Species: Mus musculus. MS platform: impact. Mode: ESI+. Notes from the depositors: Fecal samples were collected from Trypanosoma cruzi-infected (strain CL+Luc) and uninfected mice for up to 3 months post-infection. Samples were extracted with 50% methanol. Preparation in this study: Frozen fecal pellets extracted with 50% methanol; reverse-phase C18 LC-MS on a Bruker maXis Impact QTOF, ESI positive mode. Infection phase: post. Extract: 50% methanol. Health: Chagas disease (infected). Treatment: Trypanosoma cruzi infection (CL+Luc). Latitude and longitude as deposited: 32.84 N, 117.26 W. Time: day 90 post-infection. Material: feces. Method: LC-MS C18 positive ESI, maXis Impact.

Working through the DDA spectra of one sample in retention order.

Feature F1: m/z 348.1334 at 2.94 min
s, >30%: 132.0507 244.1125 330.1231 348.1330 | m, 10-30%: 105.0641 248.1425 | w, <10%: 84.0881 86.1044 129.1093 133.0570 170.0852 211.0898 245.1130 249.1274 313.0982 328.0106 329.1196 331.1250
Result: Formula C18H16F3N3O ([M+H]+), rings plus double bonds: 11. No structure assigned.
Peak formulas, by exact mass: 129.1093 C8H14F+ | 211.0898 C13H11N2O+ | 244.1125 C15H15FNO+ | 313.0982 C18H12F3N2+ loss of H2O + NH3 | 330.1231 C18H15F3N3+ loss of H2O | 348.1330 C18H17F3N3O+ precursor

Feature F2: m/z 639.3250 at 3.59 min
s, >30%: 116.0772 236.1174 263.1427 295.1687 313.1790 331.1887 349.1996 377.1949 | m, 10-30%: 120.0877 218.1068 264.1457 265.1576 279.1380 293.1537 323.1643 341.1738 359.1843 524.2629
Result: Ion C30H47N4O11+, likely [M+H]+ of C30H46N4O11; structure open. Likely class: Carboxylic acids and derivatives. Estimated probability 0.91.
Candidates for C30H46N4O11 [M+H]+, with the chance of each: CC(C)CC(NC(=O)C(NCC(=O)C(O)C(O)C(O)CO)C(C)O)C(=O)NC(Cc1ccccc1)C(=O)N1CCCC1C(=O)O (in silico) (9%) | CCC(C)C(NC(=O)C(NCC(=O)C(O)C(O)C(O)CO)C(C)O)C(=O)NC(Cc1ccccc1)C(=O)N1CCCC1C(=O)O (in silico) (9%) | something else (82%)
Peak formulas, by exact mass: 265.1576 C14H21N2O3+ | 331.1887 C15H27N2O6+ | 524.2629 C25H38N3O9+

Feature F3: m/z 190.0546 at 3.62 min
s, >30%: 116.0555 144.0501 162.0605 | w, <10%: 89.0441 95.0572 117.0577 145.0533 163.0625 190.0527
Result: Ion C7H12NO3S+, likely [M+H]+ of C7H11NO3S; structure open. Estimated probability 0.94.
Candidates for C7H11NO3S [M+H]+, with the chance of each: CC(NC1CCSC1=O)C(=O)O (10%) | CC1(C)SCC(C(=O)O)N1C=O (10%) | 3-[formyl(methyl)amino]thiolane-3-carboxylic acid, CN(C=O)C1(C(=O)O)CCSC1 (5%) | 3-formyl-5,5-dimethyl-1,3-thiazolidine-4-carboxylic acid, CC1(C)SCN(C=O)C1C(=O)O (4%) | 6,6-dimethyl-5-oxothiomorpholine-3-carboxylic acid, CC1(C)SCC(C(=O)O)NC1=O (4%) | something else (67%)
Peak formulas, by exact mass: 144.0501 C6H10NOS+ loss of CH2O2 | 162.0605 C6H12NO2S+ loss of CO | 190.0527 C7H12NO3S+ precursor

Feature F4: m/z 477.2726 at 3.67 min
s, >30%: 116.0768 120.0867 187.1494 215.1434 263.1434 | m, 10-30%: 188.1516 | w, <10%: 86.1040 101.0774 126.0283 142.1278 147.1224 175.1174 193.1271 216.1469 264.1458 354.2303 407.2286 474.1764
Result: Ion C24H37N4O6+, likely [M+H]+ of C24H36N4O6; structure open. Likely class: Polypeptides. Estimated probability 0.99.
Candidates for C24H36N4O6 [M+H]+, with the chance of each: CCC(C)C(NC(=O)C(N)C(C)O)C(=O)NC(Cc1ccccc1)C(=O)N1CCCC1C(=O)O (in silico) (13%) | CC(C)CC(NC(=O)C(N)C(C)O)C(=O)NC(Cc1ccccc1)C(=O)N1CCCC1C(=O)O (in silico) (8%) | something else (79%)
Peak formulas, by exact mass: 187.1494 C14H19+ | 215.1434 C15H19O+ | 354.2303 C19H32NO5+ | 407.2286 C20H31N4O5+ loss of C4H6O

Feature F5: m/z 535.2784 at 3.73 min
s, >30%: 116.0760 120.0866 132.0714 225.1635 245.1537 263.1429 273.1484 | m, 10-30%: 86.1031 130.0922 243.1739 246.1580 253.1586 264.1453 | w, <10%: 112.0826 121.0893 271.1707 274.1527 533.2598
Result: Ion C26H39N4O8+, likely [M+H]+ of C26H38N4O8; structure open. Likely class: Polypeptides. Estimated probability 0.93.
Peak formulas, by exact mass: 225.1635 C17H21+ | 271.1707 C18H23O2+

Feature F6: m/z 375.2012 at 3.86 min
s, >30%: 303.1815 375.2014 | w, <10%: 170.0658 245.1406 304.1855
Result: Ion C16H32NaO8+, likely [M+Na]+ of C16H32O8; structure open. Likely class: Carboxylic acids and derivatives. Estimated probability 0.93.
Candidates for C16H32O8 [M+Na]+, with the chance of each: CCCOCCOCCOCCOCCOCCOCCC(=O)O (10%) | CC(C)OCCOCCOCCOCCOCCOCCC(=O)O (8%) | something else (82%)

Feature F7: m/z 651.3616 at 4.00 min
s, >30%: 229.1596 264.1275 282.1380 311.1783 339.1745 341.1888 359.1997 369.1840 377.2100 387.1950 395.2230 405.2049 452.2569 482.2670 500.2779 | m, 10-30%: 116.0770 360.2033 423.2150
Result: Ion C32H51N4O10+, likely [M+H]+ of C32H50N4O10; structure open. Likely class: Carboxylic acids and derivatives. Estimated probability 0.94.
Candidates for C32H50N4O10 [M+H]+, with the chance of each: CC(C)CC(NC(=O)C(Cc1ccccc1)NCC(=O)C(O)C(O)C(O)CO)C(=O)NC(CC(C)C)C(=O)N1CCCC1C(=O)O (in silico) (18%) | something else (82%)
Peak formulas, by exact mass: 229.1596 C16H21O+ | 311.1783 C19H23N2O2+ | 359.1997 C20H27N2O4+ | 369.1840 C21H25N2O4+ | 377.2100 C20H29N2O5+ | 387.1950 C21H27N2O5+ | 405.2049 C21H29N2O6+ | 500.2779 C27H38N3O6+

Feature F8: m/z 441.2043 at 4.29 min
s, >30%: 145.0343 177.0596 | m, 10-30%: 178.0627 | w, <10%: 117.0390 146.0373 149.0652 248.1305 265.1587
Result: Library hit: Diferuloyl putrescine; C24H28N2O6; [M+H]+; COc1cc(C=CC(=O)NCCCCNC(=O)C=Cc2ccc(O)c(OC)c2)ccc1O. (Benzenoids / Phenols).
Peak formulas, by exact mass: 248.1305 C14H18NO3+ (piece *CCCCNC(=O)C=Cc1ccc(O)c(OC)c1)

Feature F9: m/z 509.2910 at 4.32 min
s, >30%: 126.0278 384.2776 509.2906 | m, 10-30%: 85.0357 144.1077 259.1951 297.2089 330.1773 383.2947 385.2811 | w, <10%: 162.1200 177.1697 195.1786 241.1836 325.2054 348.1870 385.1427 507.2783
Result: Ion C23H45N2O8S+, likely [M+H]+ of C23H44N2O8S; structure open. Likely class: Fatty Acyls. Estimated probability 0.95.
Candidates for C23H44N2O8S [M+H]+, with the chance of each: C[N+](C)(C)CC(CC(=O)[O-])OC(=O)CCCCCCCCCCCCC(=O)NCCS(=O)(=O)O (in silico) (22%) | something else (78%)
Peak formulas, by exact mass: 297.2089 C17H29O4+ | 330.1773 C16H28NO4S+ | 348.1870 C16H30NO5S+ | 383.2947 C21H39N2O4+ | 384.2776 C21H38NO5+ | 509.2906 C23H45N2O8S+ precursor

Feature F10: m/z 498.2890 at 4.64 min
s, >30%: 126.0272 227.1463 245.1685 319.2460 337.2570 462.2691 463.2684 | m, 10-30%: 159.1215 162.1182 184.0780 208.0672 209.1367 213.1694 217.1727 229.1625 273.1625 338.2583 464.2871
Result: Composition C26H44NO6S+; not identified further. Likely class: Steroids and steroid derivatives. Estimated probability 0.95.
Peak formulas, by exact mass: 159.1215 C9H19S+ | 184.0780 C12H10NO+ | 209.1367 C13H21S+ | 213.1694 C13H25S+ | 229.1625 C13H25OS+ | 462.2691 C26H40NO4S+ loss of 2 H2O

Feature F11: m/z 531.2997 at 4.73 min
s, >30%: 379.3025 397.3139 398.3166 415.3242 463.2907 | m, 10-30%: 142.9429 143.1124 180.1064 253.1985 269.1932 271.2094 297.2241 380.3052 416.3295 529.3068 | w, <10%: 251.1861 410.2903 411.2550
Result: Composition C27H47O8S+; not identified further. Likely class: Steroids and steroid derivatives. Estimated probability 0.93.
Peak formulas, by exact mass: 297.2241 C18H33OS+ | 379.3025 C24H43OS+ | 397.3139 C24H45O2S+ | 415.3242 C24H47O3S+

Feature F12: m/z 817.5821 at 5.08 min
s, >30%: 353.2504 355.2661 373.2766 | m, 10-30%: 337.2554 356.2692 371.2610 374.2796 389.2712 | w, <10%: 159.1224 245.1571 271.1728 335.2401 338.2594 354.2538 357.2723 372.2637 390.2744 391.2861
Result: Composition C48H81O10+; not identified further. Estimated probability 1.00.
Candidates for C24H40O5 [2M+H]+, with the chance of each: Muricholic acid, CC(CCC(=O)O)C1CCC2C3C(O)C(O)C4CC(O)CCC4(C)C3CCC12C (30%) | 3beta,5alpha,6beta-Trihydroxycholan-24-oic Acid, CC(CCC(=O)O)C1CCC2C3CC(O)C4(O)CC(O)CCC4(C)C3CCC12C (4%) | 1beta,3alpha,7alpha-Trihydroxy-5beta-cholan-24-oic Acid, CC(CCC(=O)O)C1CCC2C3C(O)CC4CC(O)CC(O)C4(C)C3CCC12C (3%) | something else (63%)
Peak formulas, by exact mass: 245.1571 C16H21O2+ | 271.1728 C18H23O2+ | 335.2401 C24H31O+ | 337.2554 C24H33O+ | 353.2504 C24H33O2+ | 355.2661 C24H35O2+ | 371.2610 C24H35O3+ | 373.2766 C24H37O3+ | 389.2712 C24H37O4+ | 391.2861 C24H39O4+

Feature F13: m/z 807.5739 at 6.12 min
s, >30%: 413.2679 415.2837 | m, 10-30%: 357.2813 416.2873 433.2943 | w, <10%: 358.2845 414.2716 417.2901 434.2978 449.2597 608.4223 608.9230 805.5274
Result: Composition C48H80NaO8+; not identified further. Estimated probability 1.00.

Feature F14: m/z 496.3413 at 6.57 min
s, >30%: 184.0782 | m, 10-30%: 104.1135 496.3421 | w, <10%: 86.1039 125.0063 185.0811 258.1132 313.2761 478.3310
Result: Composition C24H51NO7P+; not identified further. Likely class: Glycerophospholipids. Estimated probability 0.99.
Peak formulas, by exact mass: 184.0782 C12H10NO+ | 313.2761 C19H37O3+ | 478.3310 C24H49NO6P+ loss of H2O | 496.3421 C24H51NO7P+ precursor
